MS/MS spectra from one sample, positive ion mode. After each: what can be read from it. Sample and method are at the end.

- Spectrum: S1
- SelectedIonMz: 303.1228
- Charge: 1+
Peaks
(183.081,86) "C13H11O+ (loss of C4H8O4)"
(211.076,172) "C14H11O2+ (loss of C3H8O3)"
(229.086,59) "C14H13O3+ (loss of C3H6O2)"
(239.070,143) "C15H11O3+ (loss of C2H8O2)"
(257.081,199) "C15H13O4+ (loss of C2H6O)"
(271.097,110) "C16H15O4+ (loss of CH4O)"
(272.104,1000) "C16H16O4+•"
(285.112,65) "C17H17O4+ (loss of H2O)"
(288.099,100) "C16H16O5+•"
(303.122,390) "C17H19O5+ (precursor)"
END
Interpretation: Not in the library, but it fragments like 2,3,5,7-tetramethoxy-9,10-dihydrophenanthrene (COc1cc2c(c(OC)c1)-c1cc(OC)c(OC)cc1CC2) offset by +1.9793 = +O -CH2. Likely C17H18O5, observed as [M+H]+. The scaffold is a hypothesis. Collision energy 27.5.

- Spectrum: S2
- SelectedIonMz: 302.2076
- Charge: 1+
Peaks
(55.055,48) "C4H7+"
(70.066,55) "C4H8N+"
(72.082,1000) "C4H10N+"
(86.097,227) "C5H12N+"
(132.102,61) "C6H14NO2+ (loss of C8H14N2O2)"
(143.118,692) "C7H15N2O+ (loss of C7H13NO3)"
(157.134,61) "C8H17N2O+ (loss of C6H11NO3)"
(171.113,237) "C8H15N2O2+ (loss of C6H13NO2)"
END
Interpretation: C14H28N3O4+; most likely C14H27N3O4 as [M+H]+. No structure assigned. Estimated probability 1.00. Collision energy 27.5.
Chance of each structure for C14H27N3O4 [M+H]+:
- Ala-Val-Ile, CCC(C)C(NC(=O)C(NC(=O)C(C)N)C(C)C)C(=O)O 18%
- Ala-Val-Leu, CC(C)CC(NC(=O)C(NC(=O)C(C)N)C(C)C)C(=O)O 12%
- none of these 70%

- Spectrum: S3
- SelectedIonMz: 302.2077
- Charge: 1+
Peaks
(70.066,83) "C4H8N+"
(72.082,44) "C4H10N+"
(84.082,43) "C5H10N+"
(86.097,1000) "C5H12N+"
(157.134,46) "C8H17N2O+ (loss of C6H11NO3)"
(189.124,84) "C8H17N2O3+ (loss of C6H11NO)"
(199.181,259) "C11H23N2O+ (loss of C3H5NO3)"
(227.176,89) "C12H23N2O2+ (loss of C2H5NO2)"
END
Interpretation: C14H28N3O4+; most likely C14H27N3O4 as [M+H]+. No structure assigned. Estimated probability 0.94. Collision energy 27.5.

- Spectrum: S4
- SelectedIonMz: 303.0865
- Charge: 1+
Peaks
(200.047,47)
(215.034,79) "C12H7O4+ (loss of C4H8O2)"
(241.086,96) "C15H13O3+ (loss of CH2O3)"
(243.065,1000) "C14H11O4+ (loss of C2H4O2)"
END
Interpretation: C16H15O6+; most likely C16H14O6 as [M+H]+. No structure assigned. Estimated probability 0.85. Collision energy 27.5.
Chance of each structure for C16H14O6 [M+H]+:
- Nanaomycin A, CC1OC(CC(=O)O)CC2=C1C(=O)c1c(O)cccc1C2=O 50%
- none of these 50%

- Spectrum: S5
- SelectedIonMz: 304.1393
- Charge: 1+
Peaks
(69.034,173) "C4H5O+"
(69.071,441) "C5H9+"
(71.086,226) "C5H11+"
(85.029,710) "C4H5O2+"
(97.029,446) "C5H5O2+"
(109.029,145) "C6H5O2+ (loss of C7H17NO5)"
(114.092,191) "C6H12NO+ (loss of C7H10O6)"
(127.039,166) "C6H7O3+ (loss of C7H15NO4)"
(142.086,1000) "C7H12NO2+ (loss of C6H10O5)"
(184.097,787) "C9H14NO3+ (loss of C4H8O4)"
END
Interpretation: Ion formula C13H22NO7+; adduct and structure open. Estimated probability 0.98. Collision energy 27.5.

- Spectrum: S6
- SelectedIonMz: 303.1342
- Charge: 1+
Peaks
(120.081,415) "C8H10N+ (loss of C8H9NO4)"
(137.060,117) "C8H9O2+ (loss of C8H10N2O2)"
(145.029,135) "C9H5O2+ (loss of C7H14N2O2)"
(148.076,1000) "C9H10NO+ (loss of C7H9NO3)"
(153.018,704) "C7H5O4+ (loss of C9H14N2)"
(177.055,195) "C10H9O3+ (loss of C6H10N2O)"
(229.134,111) "C14H17N2O+ (loss of C2H2O3)"
(257.129,397) "C15H17N2O2+ (loss of CH2O2)"
(285.123,543) "C16H17N2O3+ (loss of H2O)"
(303.134,165) "C16H19N2O4+ (precursor)"
END
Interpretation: C16H19N2O4+; most likely C16H18N2O4 as [M+H]+. No structure assigned. Estimated probability 0.84. Collision energy 27.5.

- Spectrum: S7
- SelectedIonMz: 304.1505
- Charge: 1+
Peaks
(70.066,115) "C4H8N+"
(86.097,1000) "C5H12N+"
(98.976,76)
(124.076,194) "C7H10NO+ (loss of C5H12N2O5)"
(142.086,80) "C7H12NO2+ (loss of C5H10N2O4)"
(143.118,401) "C7H15N2O+ (loss of C5H7NO5)"
(157.134,212) "C8H17N2O+ (loss of C4H5NO5)"
(171.113,97) "C8H15N2O2+ (loss of C4H7NO4)"
(187.144,170) "C9H19N2O2+ (loss of C3H3NO4)"
(201.124,92) "C9H17N2O3+ (loss of C3H5NO3)"
END
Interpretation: C12H22N3O6+; most likely C12H21N3O6 as [M+H]+. No structure assigned. Estimated probability 0.94. Collision energy 27.5.
Chance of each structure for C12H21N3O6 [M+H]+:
- Gly-Ile-Asp, CCC(C)C(NC(=O)CN)C(=O)NC(CC(=O)O)C(=O)O 10%
- Gly-Leu-Asp, CC(C)CC(NC(=O)CN)C(=O)NC(CC(=O)O)C(=O)O 6%
- none of these 84%

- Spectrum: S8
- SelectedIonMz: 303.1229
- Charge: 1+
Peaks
(183.081,92) "C13H11O+ (loss of C4H8O4)"
(211.076,212) "C14H11O2+ (loss of C3H8O3)"
(229.086,62) "C14H13O3+ (loss of C3H6O2)"
(239.070,168) "C15H11O3+ (loss of C2H8O2)"
(257.081,208) "C15H13O4+ (loss of C2H6O)"
(271.097,119) "C16H15O4+ (loss of CH4O)"
(272.104,1000) "C16H16O4+•"
(285.112,66) "C17H17O4+ (loss of H2O)"
(288.100,110) "C16H16O5+•"
(303.123,408) "C17H19O5+ (precursor)"
END
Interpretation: Level 3: related to the [M+H]+ ion of 2,3,5,7-tetramethoxy-9,10-dihydrophenanthrene, COc1cc2c(c(OC)c1)-c1cc(OC)c(OC)cc1CC2, with +O -CH2 (+1.9793 Da). So [M+H]+ of C17H18O5. The scaffold is a hypothesis. Collision energy 27.5.

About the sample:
Species named by the depositors: Arundina graminifolia
Acquired on: Q Exactive
Data set: Reference metabolome of Arundina graminifolia, several tissues, redundant spectra removed
